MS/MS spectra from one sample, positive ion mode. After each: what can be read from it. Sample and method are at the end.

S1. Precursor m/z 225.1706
86.0964/1642(C5H12N+ (C6H9N3O lost)) 95.0603/508(C5H7N2+ (C6H14N2O lost)) 112.0869/9854(C5H10N3+ (C6H11NO lost)) 122.0712/819(C6H8N3+ (C5H13NO lost)) 138.0658/102 157.9978/111 200.0457/172 207.1605/516(C11H19N4+ (H2O lost)) 225.1709/10000(precursor)
Result: Ion C11H21N4O+, likely [M+H]+ of C11H20N4O; structure open. Class: Carboxylic acids and derivatives. RT 176 s.
Possible structures for C11H20N4O [M+H]+ (probability): 2-amino-N-[2-(1H-imidazol-5-yl)ethyl]-4-methylpentanamide, CC(C)CC(N)C(=O)NCCc1cnc[nH]1 18% | not listed 82%

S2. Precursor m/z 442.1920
72.0808/393 85.0284/667(C4H5O2+) 100.0757/355 118.0862/676(C5H12NO2+) 127.0386/526(C6H7O3+) 130.0858/541(C6H12NO2+) 150.0506/304 164.1740/294 196.0965/740(C10H14NO3+) 216.1229/881(C10H18NO4+) 226.1073/349 236.2961/277 244.1184/1890(C11H18NO5+ (C6H14O7 lost)) 262.1284/10000(C11H20NO6+ (C6H12O6 lost)) 378.1742/587 406.1680/435 420.0565/285 424.1807/2981(C17H30NO11+ (H2O lost))
Result: Ion formula C17H32NO12+; adduct and structure open. RT 181 s.

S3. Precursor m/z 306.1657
72.0808/1034(C4H10N+) 74.0600/415(C3H8NO+) 101.0709/439(C4H9N2O+) 128.1070/333 129.1024/199 155.1179/114 173.1285/10000(C8H17N2O2+ (C4H7NO4 lost)) 189.0876/118 201.1234/3687(C9H17N2O3+ (C3H7NO3 lost)) 205.1186/267 207.0977/373 270.1451/111 288.1545/326
Result: Ion C12H24N3O6+, likely [M+H]+ of C12H23N3O6; structure open. RT 179 s.
Possible structures for C12H23N3O6 [M+H]+ (probability): Thr-Val-Ser, CC(C)C(NC(=O)C(N)C(C)O)C(=O)NC(CO)C(=O)O 49% | not listed 51%

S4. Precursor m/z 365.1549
72.0808/729(C4H10N+) 92.0799/339 150.0914/2761(C9H12NO+) 152.1075/287 168.1037/209 186.1123/1039(C9H16NO3+ (C5H9NO6 lost)) 188.1942/190 204.1223/375 212.0555/634 233.1139/340 243.0978/334 251.1133/197 283.1270/232 293.1138/183 311.1236/10000(C14H19N2O6+ (3 H2O lost)) 311.1609/318 329.1339/1722(C14H21N2O7+ (2 H2O lost)) 347.1457/551(C14H23N2O8+ (H2O lost))
Result: Ion C14H25N2O9+, likely [M+H]+ of C14H24N2O9; structure open. RT 181 s.

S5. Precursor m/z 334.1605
60.0446/1052(C2H6NO+) 72.0808/2588(C4H10N+) 84.0441/454(C4H6NO+) 88.0394/502(C3H6NO2+) 102.0548/617(C4H8NO2+) 106.0499/10000(C3H8NO3+) 130.0503/446(C5H8NO3+) 147.0764/677(C5H11N2O3+ (C8H13NO4 lost)) 148.0806/586 160.1163/354 183.1127/7871(C9H15N2O2+ (C4H9NO5 lost)) 201.1233/8301(C9H17N2O3+ (C4H7NO4 lost)) 205.1185/573(C8H17N2O4+ (C5H7NO3 lost)) 211.1079/2520(C10H15N2O3+ (C3H9NO4 lost)) 229.1184/1699(C10H17N2O4+ (C3H7NO3 lost)) 235.0927/632(C8H15N2O6+ (C5H9NO lost)) 298.1392/1146(C13H20N3O5+ (2 H2O lost)) 316.1499/546(C13H22N3O6+ (H2O lost))
Result: Ion C13H24N3O7+, likely [M+H]+ of C13H23N3O7; structure open. RT 182 s.
Possible structures for C13H23N3O7 [M+H]+ (probability): Glu-Val-Ser, CC(C)C(NC(=O)C(N)CCC(=O)O)C(=O)NC(CO)C(=O)O 44% | not listed 56%

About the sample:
Source: Homo sapiens
Preparation in this study: UHPLC-MS/MS on Vanquish with Q-Exactive Orbitrap, positive polarity, data-dependent MS2 with different intensity/exclusion settings (IE0, IE1, IE2); pooled reference materials.
Sample metadata: method: LC-MS/MS positive, data-dependent MS2 setting IE0; material: vaginal fluid
Data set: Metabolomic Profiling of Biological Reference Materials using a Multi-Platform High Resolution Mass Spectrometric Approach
